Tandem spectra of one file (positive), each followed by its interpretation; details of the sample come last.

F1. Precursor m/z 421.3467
81.070:4[C6H9+] 95.086:13[C7H11+] 107.086:7[C8H11+] 109.101:10[C8H13+] 119.086:5[C9H11+] 121.101:10[C9H13+] 133.101:8[C10H13+] 159.117:7[C12H15+] 161.133:4[C12H17+] 173.133:29[C13H17+] 175.148:14[C13H19+] 191.179:11[C14H23+] 199.148:7[C15H19+] 217.159:100[C15H21O+] 217.194:4[C16H25+] 231.174:4[C16H23O+] 403.337:4[C30H43+ loss of H2O] 421.347:23[precursor]
Best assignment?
Composition C30H45O+; not identified further. Retention 7.5 min.

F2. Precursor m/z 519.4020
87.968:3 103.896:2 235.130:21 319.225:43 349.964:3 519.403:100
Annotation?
Unknown. Retention 7.5 min.

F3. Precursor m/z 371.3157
55.055:6[C4H7+] 57.070:14[C4H9+] 71.086:23[C5H11+] 83.049:4[C5H7O+] 89.060:3 91.901:3 101.060:48[C5H9O2+] 111.044:56[C6H7O2+] 113.066:3 121.101:3 129.055:76[C6H9O3+] 147.065:100[C6H11O4+] 368.386:3
Best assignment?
C22H42O4, seen as [M+H]+. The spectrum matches Di(2-ethylhexyl) adipate, CCCCC(CC)COC(=O)CCCCC(=O)OCC(CC)CCCC (MSI level 2). No standard was run, so an isomer is possible. Retention 7.2 min.

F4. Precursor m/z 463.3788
57.070:38[C4H9+] 69.070:15[C5H9+] 71.086:36[C5H11+] 81.070:14[C6H9+] 83.086:20[C6H11+] 85.101:25[C6H13+] 95.086:14[C7H11+] 123.081:18[C8H11O+] 125.060:15[C7H9O2+] 127.075:66[C7H11O2+] 139.075:100[C8H11O2+] 177.091:24[C11H13O2+] 319.300:14[C22H39O+] 347.332:25[C24H43O+] 417.373:29[C28H49O2+ loss of CH2O2] 423.323:18 445.368:66[C29H49O3+ loss of H2O] 463.378:39[precursor]
Annotation?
Composition C29H51O4+; not identified further. Retention 7.3 min.

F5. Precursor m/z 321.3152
55.055:16[C4H7+] 57.070:19[C4H9+] 67.055:14[C5H7+] 69.070:49[C5H9+] 71.086:12[C5H11+] 81.070:42[C6H9+] 83.086:47[C6H11+] 95.085:36[C7H11+] 97.101:46[C7H13+] 109.101:34[C8H13+] 111.117:26[C8H15+] 121.101:19[C9H13+] 123.117:19[C9H15+] 135.117:14[C10H15+] 137.133:10[C10H17+] 303.305:25[C22H39+ loss of H2O] 307.084:15 321.315:100[precursor]
Annotation?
Composition C22H41O+; not identified further. Class: Fatty Acyls. Retention 7.3 min.

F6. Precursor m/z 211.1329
55.055:19[C4H7+] 79.054:12[C6H7+] 81.070:11[C6H9+] 83.049:13[C5H7O+] 85.065:85[C5H9O+] 99.044:100[C5H7O2+] 101.060:47[C5H9O2+] 105.070:21[C8H9+] 113.060:63[C6H9O2+ loss of C6H10O] 119.086:12[C9H11+ loss of C3H8O3] 131.071:10[C6H11O3+ loss of C6H8] 133.101:62[C10H13+ loss of C2H6O3] 147.117:24[C11H15+ loss of CH2O2 + H2O] 151.112:15[C10H15O+ loss of C2H4O2] 157.102:22[C12H13+ loss of 3 H2O] 165.128:12[C11H17O+ loss of CH2O2] 175.112:40[C12H15O+ loss of 2 H2O] 193.122:28[C12H17O2+ loss of H2O]
Which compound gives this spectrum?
Composition C12H19O3+; not identified further. Retention 7.5 min.

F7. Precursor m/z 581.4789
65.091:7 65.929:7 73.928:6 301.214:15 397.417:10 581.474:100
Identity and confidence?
No annotation. Retention 8.0 min.

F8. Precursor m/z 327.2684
81.070:17[C6H9+] 93.070:22[C7H9+] 95.086:33[C7H11+] 107.086:51[C8H11+] 109.101:76[C8H13+] 119.086:24[C9H11+] 121.101:71[C9H13+] 123.117:25[C9H15+] 133.101:38[C10H13+] 135.117:20[C10H15+] 147.117:21[C11H15+] 159.117:19[C12H15+] 175.148:32[C13H19+] 189.164:20[C14H21+] 201.163:18[C15H21+] 205.159:36[C14H21O+] 241.196:25[C18H25+ loss of C5H10O] 327.268:100[precursor]
Identity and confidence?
Composition C23H35O+; not identified further. Retention 7.3 min.

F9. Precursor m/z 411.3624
57.070:6[C4H9+] 69.070:5[C5H9+] 71.086:7[C5H11+] 81.070:17[C6H9+] 83.086:4[C6H11+] 95.086:9[C7H11+] 97.101:5[C7H13+] 105.070:4[C8H9+] 109.101:5[C8H13+] 133.101:4[C10H13+] 145.101:4[C11H13+] 157.102:8[C12H13+] 159.117:8[C12H15+] 171.117:5[C13H15+] 175.112:6[C12H15O+] 211.149:4[C16H19+] 393.352:16[C29H45+ loss of H2O] 411.363:100[precursor]
What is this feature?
Composition C29H47O+; not identified further. Retention 7.6 min.

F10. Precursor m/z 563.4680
57.071:3 63.071:2 111.044:4[C6H7O2+] 153.055:7[C8H9O3+] 163.111:3 181.050:7[C9H9O4+] 181.123:5[C11H17O2+] 191.108:8[C12H15O2+] 209.117:100[C12H17O3+] 219.101:4[C13H15O3+] 237.112:88[C13H17O4+] 293.176:11[C17H25O4+] 505.588:3
Identity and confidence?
Ion C35H63O5+, likely [M+H]+ of C35H62O5; structure open. Retention 8.2 min.

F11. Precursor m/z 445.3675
57.070:41[C4H9+] 69.070:60[C5H9+] 71.086:41[C5H11+] 81.070:34[C6H9+] 83.086:45[C6H11+] 85.101:21[C6H13+] 95.086:38[C7H11+] 97.101:35[C7H13+] 107.086:21[C8H11+] 109.101:34[C8H13+] 111.117:29[C8H15+] 135.117:19[C10H15+] 139.075:100[C8H11O2+] 163.148:20[C12H19+] 165.091:27[C10H13O2+] 193.086:24[C11H13O3+] 307.300:30[C21H39O+] 445.372:41[precursor]
What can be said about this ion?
Composition C29H49O3+; not identified further. Retention 7.5 min.

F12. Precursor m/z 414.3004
76.040:51[C2H6NO2+] 81.070:21[C6H9+] 95.086:18[C7H11+] 107.086:17[C8H11+] 109.101:17[C8H13+] 121.101:19[C9H13+] 135.117:23[C10H15+] 147.117:23[C11H15+] 149.132:18[C11H17+] 158.081:34[C7H12NO3+] 159.117:18[C12H15+] 161.133:28[C12H17+] 175.148:28[C13H19+] 201.164:52[C15H21+] 215.180:43[C16H23+] 321.258:29[C24H33+ loss of C2H7NO3] 339.268:45[C24H35O+ loss of C2H5NO2] 414.301:100[precursor]
Best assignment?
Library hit: Glycoursodeoxycholic acid; C26H43NO5; [M+H-2H2O]+; CC(CCC(=O)NCC(=O)O)C1CCC2C3C(O)CC4CC(O)CCC4(C)C3CCC12C. Retention 7.5 min.

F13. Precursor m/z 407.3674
81.070:18[C6H9+] 95.086:32[C7H11+] 107.086:19[C8H11+] 109.101:31[C8H13+] 121.101:19[C9H13+] 123.117:23[C9H15+] 135.117:15[C10H15+] 137.133:15[C10H17+] 149.133:15[C11H17+] 161.132:12[C12H17+] 163.148:14[C12H19+] 177.164:14[C13H21+] 189.164:12[C14H21+] 201.164:13[C15H21+] 203.180:20[C15H23+] 243.211:13[C18H27+] 269.227:15[C20H29+] 407.368:100[precursor]
Annotation?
Composition C30H47+; not identified further. Retention 7.2 min.

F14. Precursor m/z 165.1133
59.061:3[C2H7N2+] 66.034:3[C4H4N+ loss of C4H9N3] 82.065:1 83.061:57[C4H7N2+ loss of C4H6N2] 107.060:6[C6H7N2+ loss of C2H6N2] 109.076:1 115.964:2 122.084:1 123.092:5[C7H11N2+ loss of CH2N2] 124.087:31[C6H10N3+ loss of C2H3N] 124.112:1 125.071:2 125.083:2 137.107:1 147.092:2 148.087:49[C8H10N3+ loss of NH3] 149.072:1 165.114:100[precursor]
What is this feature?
Composition C8H13N4+; not identified further. Retention 10.2 min.

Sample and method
Species: Homo sapiens
Acquired on: Q Exactive
Run details: extract: ethanol-water (9:1); time: day 22; treatment: bacteriophage therapy with antibiotics; material: feces swab; clinical group: Staphylococcus aureus device infection; method: C18 reverse phase, positive ESI, Q Exactive
Study: Bacteriophage
